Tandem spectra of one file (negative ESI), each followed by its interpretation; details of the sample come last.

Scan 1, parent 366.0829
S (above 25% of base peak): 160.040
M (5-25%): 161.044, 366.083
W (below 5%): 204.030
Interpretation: Ion C16H16NO9-, likely [M-H]- of C16H17NO9; structure open. CE 27.5.
Annotated peaks: 160.040 = C9H6NO2- | 204.030 = C10H6NO4- | 366.083 = C16H16NO9- (precursor)
Ranked candidates for C16H17NO9 [M-H]-: Xanthurenate-8-O-glucoside, O=C(O)c1cc(O)c2cccc(OC3OC(CO)C(O)C(O)C3O)c2n1 (0.35) | Zeanoside B, O=C(O)c1cc(=O)[nH]c2c(OC3OC(CO)C(O)C(O)C3O)cccc12 (0.16) | O=C(O)c1cc(OC2OC(CO)C(O)C(O)C2O)nc2c(O)cccc12 (in silico) (0.03) | not listed (0.46)

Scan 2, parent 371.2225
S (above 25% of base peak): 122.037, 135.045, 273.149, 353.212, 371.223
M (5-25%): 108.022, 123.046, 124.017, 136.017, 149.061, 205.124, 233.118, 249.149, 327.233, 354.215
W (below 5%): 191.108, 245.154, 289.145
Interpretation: The ion is C23H31O4-. CE 27.5.
Annotated peaks: 108.022 = C6H4O2-• | 122.037 = C7H6O2-• | 123.046 = C7H7O2- | 135.045 = C8H7O2- | 136.017 = C7H4O3-• | 149.061 = C9H9O2- | 191.108 = C12H15O2- | 205.124 = C13H17O2- | 233.118 = C14H17O3- | 245.154 = C16H21O2- | 273.149 = C17H21O3- (C6H10O lost) | 289.145 = C17H21O4- (C6H10 lost) | 327.233 = C22H31O2- (CO2 lost) | 353.212 = C23H29O3- (H2O lost) | 371.223 = C23H31O4- (precursor)

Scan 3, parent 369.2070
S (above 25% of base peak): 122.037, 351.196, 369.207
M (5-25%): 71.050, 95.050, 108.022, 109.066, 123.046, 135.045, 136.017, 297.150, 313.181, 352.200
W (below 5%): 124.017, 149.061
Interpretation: Ion C23H29O4-, likely [M-H]- of C23H30O4; structure open. CE 27.5.
Annotated peaks: 71.050 = C4H7O- | 95.050 = C6H7O- | 109.066 = C7H9O- | 122.037 = C7H6O2-• | 123.046 = C7H7O2- | 135.045 = C8H7O2- | 136.017 = C7H4O3-• | 149.061 = C9H9O2- | 297.150 = C19H21O3- (C4H8O lost) | 313.181 = C20H25O3- (C3H4O lost) | 351.196 = C23H27O3- (H2O lost) | 369.207 = C23H29O4- (precursor)

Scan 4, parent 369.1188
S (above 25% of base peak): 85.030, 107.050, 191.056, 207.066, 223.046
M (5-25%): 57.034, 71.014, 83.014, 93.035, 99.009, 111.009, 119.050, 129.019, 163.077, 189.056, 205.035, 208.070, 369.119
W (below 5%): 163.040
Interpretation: Ion C17H21O9-, likely [M-H]- of C17H22O9; structure open. CE 27.5.
Annotated peaks: 57.034 = C3H5O- | 71.014 = C3H3O2- | 83.014 = C4H3O2- | 85.030 = C4H5O2- | 93.035 = C6H5O- | 99.009 = C4H3O3- | 107.050 = C7H7O- | 111.009 = C5H3O3- | 119.050 = C8H7O- | 129.019 = C5H5O4- | 163.040 = C9H7O3- | 163.077 = C10H11O2- | 189.056 = C11H9O3- | 191.056 = C7H11O6- | 205.035 = C7H9O7- | 207.066 = C11H11O4- | 223.046 = C7H11O8- | 369.119 = C17H21O9- (precursor)
Ranked candidates for C17H22O9 [M-H]-: Aceratioside, O=C(O)C1CCc2c(cc(O)cc2OC2OC(CO)C(O)C(O)C2O)C1 (0.15) | Cc1ccc(OC2OC(COC(=O)CCC(=O)O)C(O)C(O)C2O)cc1 (0.12) | COc1cc(C=CC(=O)OC2OC(CO)C(O)C(O)C2O)cc(OC)c1 (0.04) | not listed (0.69)

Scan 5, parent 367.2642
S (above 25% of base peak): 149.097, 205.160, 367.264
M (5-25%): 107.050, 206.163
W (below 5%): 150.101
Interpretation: Ion C25H35O2-, likely [M-H]- of C25H36O2; structure open. CE 27.5.
Annotated peaks: 107.050 = C7H7O- | 149.097 = C10H13O- | 205.160 = C14H21O- | 367.264 = C25H35O2- (precursor)
Ranked candidates for C25H36O2 [M-H]-: CC(C)(C)CC(C)(C)c1ccc(O)c(Cc2cc(C(C)(C)C)ccc2O)c1 (in silico) (0.18) | CC(C)(C)c1cc(Cc2cccc(C(C)(C)C)c2O)c(O)c(C(C)(C)C)c1 (0.04) | CC(C)(C)c1ccc(O)c(Cc2cc(C(C)(C)C)cc(C(C)(C)C)c2O)c1 (in silico) (0.03) | not listed (0.75)

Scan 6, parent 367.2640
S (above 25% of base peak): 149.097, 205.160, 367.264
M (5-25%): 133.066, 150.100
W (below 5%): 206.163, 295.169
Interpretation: Ion C25H35O2-, likely [M-H]- of C25H36O2; structure open. CE 27.5.
Annotated peaks: 133.066 = C9H9O- | 149.097 = C10H13O- | 205.160 = C14H21O- | 367.264 = C25H35O2- (precursor)
Ranked candidates for C25H36O2 [M-H]-: CC(C)(C)CC(C)(C)c1ccc(O)c(Cc2cc(C(C)(C)C)ccc2O)c1 (in silico) (0.18) | CC(C)(C)c1cc(Cc2cccc(C(C)(C)C)c2O)c(O)c(C(C)(C)C)c1 (0.04) | CC(C)(C)c1ccc(O)c(Cc2cc(C(C)(C)C)cc(C(C)(C)C)c2O)c1 (in silico) (0.03) | not listed (0.75)

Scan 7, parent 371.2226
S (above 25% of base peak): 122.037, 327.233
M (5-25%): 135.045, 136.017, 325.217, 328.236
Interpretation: The ion is C23H31O4-. CE 27.5.
Annotated peaks: 122.037 = C7H6O2-• | 135.045 = C8H7O2- | 327.233 = C22H31O2- (CO2 lost)

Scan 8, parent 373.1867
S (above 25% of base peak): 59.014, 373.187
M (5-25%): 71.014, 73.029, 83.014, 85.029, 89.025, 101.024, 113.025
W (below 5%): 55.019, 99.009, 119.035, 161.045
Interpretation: C18H30O8, seen as [M-H]-. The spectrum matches 2-[2-[(Z)-pent-2-enyl]-3-[3,4,5-trihydroxy-6-(hydroxymethyl)oxan-2-yl]oxycyclopentyl]acetic acid, CCC=CCC1C(CC(=O)O)CCC1OC1OC(CO)C(O)C(O)C1O (MSI level 2). Regioisomers cannot be ruled out by MS2. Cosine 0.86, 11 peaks. CE 27.5.
Annotated peaks: 55.019 = C3H3O- | 59.014 = C2H3O2- | 71.014 = C3H3O2- | 73.029 = C3H5O2- | 83.014 = C4H3O2- | 85.029 = C4H5O2- | 89.025 = C3H5O3- | 101.024 = C4H5O3- | 113.025 = C5H5O3- | 119.035 = C4H7O4- | 373.187 = C18H29O8- (precursor)

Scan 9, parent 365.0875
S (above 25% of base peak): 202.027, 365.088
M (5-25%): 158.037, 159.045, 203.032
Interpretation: 1-hydroxy-4-[(2S,3R,4S,5S,6R)-3,4,5-trihydroxy-6-(hydroxymethyl)oxan-2-yl]oxynaphthalene-2-carboxylic acid, C17H18O9, [M-H]-, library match (level 2). SMILES O(c1cc(C(=O)O)c(O)c2ccccc12)C1OC(CO)C(O)C(O)C1O Isomers are not excluded. CE 27.5.
Annotated peaks: 158.037 = C10H6O2-• | 159.045 = C10H7O2- | 202.027 = C11H6O4-• | 365.088 = C17H17O9- (precursor)

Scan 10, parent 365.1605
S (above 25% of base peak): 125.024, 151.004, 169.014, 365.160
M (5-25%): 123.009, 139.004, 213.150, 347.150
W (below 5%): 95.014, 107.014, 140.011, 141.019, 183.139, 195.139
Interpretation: The ion is C19H25O7-. CE 27.5.
Annotated peaks: 95.014 = C5H3O2- | 125.024 = C6H5O3- | 141.019 = C6H5O4- | 169.014 = C7H5O5- | 183.139 = C11H19O2- | 195.139 = C12H19O2- | 213.150 = C12H21O3- | 347.150 = C19H23O6- (H2O lost) | 365.160 = C19H25O7- (precursor)

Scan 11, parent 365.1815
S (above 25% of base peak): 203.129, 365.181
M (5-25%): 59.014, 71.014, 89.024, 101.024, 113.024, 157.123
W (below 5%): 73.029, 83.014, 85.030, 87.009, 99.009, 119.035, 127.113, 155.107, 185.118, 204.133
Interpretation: The ion is C16H29O9-. CE 27.5.
Annotated peaks: 59.014 = C2H3O2- | 71.014 = C3H3O2- | 73.029 = C3H5O2- | 83.014 = C4H3O2- | 85.030 = C4H5O2- | 87.009 = C3H3O3- | 89.024 = C3H5O3- | 99.009 = C4H3O3- | 101.024 = C4H5O3- | 113.024 = C5H5O3- | 119.035 = C4H7O4- | 127.113 = C8H15O- | 155.107 = C9H15O2- | 157.123 = C9H17O2- | 185.118 = C10H17O3- | 203.129 = C10H19O4- | 365.181 = C16H29O9- (precursor)

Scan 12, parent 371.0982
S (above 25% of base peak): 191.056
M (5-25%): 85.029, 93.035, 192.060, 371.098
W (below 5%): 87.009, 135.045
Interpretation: Ion C16H19O10-, likely [M-H]- of C16H20O10; structure open. Class: Organooxygen compounds. CE 27.5.
Annotated peaks: 85.029 = C4H5O2- | 87.009 = C3H3O3- | 93.035 = C6H5O- | 135.045 = C8H7O2- | 191.056 = C7H11O6- | 371.098 = C16H19O10- (precursor)
Ranked candidates for C16H20O10 [M-H]-: O=C(CC(O)c1ccc(O)c(O)c1)OC1CC(O)(C(=O)O)CC(O)C1O (0.25) | O=C(O)C(Cc1ccc(O)c(O)c1)OC1CC(O)(C(=O)O)CC(O)C1O (0.03) | not listed (0.72)

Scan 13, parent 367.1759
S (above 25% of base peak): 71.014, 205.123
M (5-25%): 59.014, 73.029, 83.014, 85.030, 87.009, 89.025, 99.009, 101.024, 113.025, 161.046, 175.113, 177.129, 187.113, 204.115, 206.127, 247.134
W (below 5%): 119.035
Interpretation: Ion C19H27O7-, likely [M-H]- of C19H28O7; structure open. CE 27.5.
Annotated peaks: 59.014 = C2H3O2- | 71.014 = C3H3O2- | 73.029 = C3H5O2- | 83.014 = C4H3O2- | 85.030 = C4H5O2- | 87.009 = C3H3O3- | 89.025 = C3H5O3- | 99.009 = C4H3O3- | 101.024 = C4H5O3- | 113.025 = C5H5O3- | 119.035 = C4H7O4- | 161.046 = C6H9O5- | 175.113 = C12H15O- | 177.129 = C12H17O- | 187.113 = C13H15O- | 204.115 = C13H16O2-• | 205.123 = C13H17O2- | 247.134 = C15H19O3-

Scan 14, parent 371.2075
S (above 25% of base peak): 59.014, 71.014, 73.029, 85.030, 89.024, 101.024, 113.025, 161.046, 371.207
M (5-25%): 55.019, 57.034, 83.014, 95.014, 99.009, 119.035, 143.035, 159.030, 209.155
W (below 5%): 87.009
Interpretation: Ion C19H31O7-, likely [M-H]- of C19H32O7; structure open. CE 27.5.
Annotated peaks: 55.019 = C3H3O- | 57.034 = C3H5O- | 59.014 = C2H3O2- | 71.014 = C3H3O2- | 73.029 = C3H5O2- | 83.014 = C4H3O2- | 85.030 = C4H5O2- | 87.009 = C3H3O3- | 89.024 = C3H5O3- | 95.014 = C5H3O2- | 99.009 = C4H3O3- | 101.024 = C4H5O3- | 113.025 = C5H5O3- | 119.035 = C4H7O4- | 143.035 = C6H7O4- | 159.030 = C6H7O5- | 161.046 = C6H9O5- | 209.155 = C13H21O2- | 371.207 = C19H31O7- (precursor)

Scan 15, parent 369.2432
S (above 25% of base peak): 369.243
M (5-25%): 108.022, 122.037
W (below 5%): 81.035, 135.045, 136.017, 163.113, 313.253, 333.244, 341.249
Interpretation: Ion C24H33O3-, likely [M-H]- of C24H34O3; structure open. CE 27.5.
Annotated peaks: 81.035 = C5H5O- | 108.022 = C6H4O2-• | 122.037 = C7H6O2-• | 135.045 = C8H7O2- | 163.113 = C11H15O- | 341.249 = C23H33O2- (CO lost) | 369.243 = C24H33O3- (precursor)
Ranked candidates for C24H34O3 [M-H]-: Oc1ccc(CCCCCCCCCCCCc2ccccc2O)cc1O (in silico) (0.05) | Oc1ccccc1CCCCCCCCCCCCc1cccc(O)c1O (in silico) (0.04) | Oc1cccc(CCCCCCCCCCCCc2cccc(O)c2O)c1 (in silico) (0.04) | not listed (0.87)

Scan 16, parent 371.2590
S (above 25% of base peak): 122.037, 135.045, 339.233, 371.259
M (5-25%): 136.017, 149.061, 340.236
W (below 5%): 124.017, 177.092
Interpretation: Ion C24H35O3-, likely [M-H]- of C24H36O3; structure open. Class: Phenols. CE 27.5.
Annotated peaks: 122.037 = C7H6O2-• | 135.045 = C8H7O2- | 136.017 = C7H4O3-• | 149.061 = C9H9O2- | 177.092 = C11H13O2- | 339.233 = C23H31O2- (CH4O lost) | 371.259 = C24H35O3- (precursor)

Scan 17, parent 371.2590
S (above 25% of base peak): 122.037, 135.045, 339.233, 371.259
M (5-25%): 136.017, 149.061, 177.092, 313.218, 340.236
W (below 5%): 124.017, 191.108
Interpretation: Ion C24H35O3-, likely [M-H]- of C24H36O3; structure open. CE 27.5.
Annotated peaks: 122.037 = C7H6O2-• | 135.045 = C8H7O2- | 136.017 = C7H4O3-• | 149.061 = C9H9O2- | 177.092 = C11H13O2- | 191.108 = C12H15O2- | 313.218 = C21H29O2- (C3H6O lost) | 339.233 = C23H31O2- (CH4O lost) | 371.259 = C24H35O3- (precursor)

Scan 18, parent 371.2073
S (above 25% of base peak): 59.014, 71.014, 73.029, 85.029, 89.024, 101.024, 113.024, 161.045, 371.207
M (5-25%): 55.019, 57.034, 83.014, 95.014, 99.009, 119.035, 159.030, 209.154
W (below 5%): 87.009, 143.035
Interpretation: Ion C19H31O7-, likely [M-H]- of C19H32O7; structure open. CE 27.5.
Annotated peaks: 55.019 = C3H3O- | 57.034 = C3H5O- | 59.014 = C2H3O2- | 71.014 = C3H3O2- | 73.029 = C3H5O2- | 83.014 = C4H3O2- | 85.029 = C4H5O2- | 87.009 = C3H3O3- | 89.024 = C3H5O3- | 95.014 = C5H3O2- | 99.009 = C4H3O3- | 101.024 = C4H5O3- | 113.024 = C5H5O3- | 119.035 = C4H7O4- | 143.035 = C6H7O4- | 159.030 = C6H7O5- | 161.045 = C6H9O5- | 209.154 = C13H21O2- | 371.207 = C19H31O7- (precursor)

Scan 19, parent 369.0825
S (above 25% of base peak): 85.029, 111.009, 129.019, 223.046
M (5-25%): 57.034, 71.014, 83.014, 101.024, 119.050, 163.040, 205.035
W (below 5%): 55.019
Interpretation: Ion C16H17O10-, likely [M-H]- of C16H18O10; structure open. CE 27.5.
Annotated peaks: 55.019 = C3H3O- | 57.034 = C3H5O- | 71.014 = C3H3O2- | 83.014 = C4H3O2- | 85.029 = C4H5O2- | 101.024 = C4H5O3- | 111.009 = C5H3O3- | 119.050 = C8H7O- | 129.019 = C5H5O4- | 163.040 = C9H7O3- | 205.035 = C7H9O7- | 223.046 = C7H11O8-
Ranked candidates for C16H18O10 [M-H]-: COC(C(O)C(=O)O)C(O)C(OC(=O)C=Cc1ccc(O)cc1)C(=O)O (in silico) (0.09) | COC(C(OC(=O)C=Cc1ccc(O)cc1)C(=O)O)C(O)C(O)C(=O)O (in silico) (0.04) | not listed (0.87)

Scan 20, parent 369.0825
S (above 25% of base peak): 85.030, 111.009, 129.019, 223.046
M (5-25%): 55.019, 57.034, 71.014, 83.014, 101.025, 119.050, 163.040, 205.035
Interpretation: Ion C16H17O10-, likely [M-H]- of C16H18O10; structure open. CE 27.5.
Annotated peaks: 55.019 = C3H3O- | 57.034 = C3H5O- | 71.014 = C3H3O2- | 83.014 = C4H3O2- | 85.030 = C4H5O2- | 101.025 = C4H5O3- | 111.009 = C5H3O3- | 119.050 = C8H7O- | 129.019 = C5H5O4- | 163.040 = C9H7O3- | 205.035 = C7H9O7- | 223.046 = C7H11O8-
Ranked candidates for C16H18O10 [M-H]-: COC(C(O)C(=O)O)C(O)C(OC(=O)C=Cc1ccc(O)cc1)C(=O)O (in silico) (0.09) | COC(C(OC(=O)C=Cc1ccc(O)cc1)C(=O)O)C(O)C(O)C(=O)O (in silico) (0.04) | not listed (0.87)

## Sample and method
Species named by the depositors: Toxicodendron succedaneum
Acquired on: Q Exactive
Study: Reference metabolome of Toxicodendron succedaneum, several tissues, redundant spectra removed
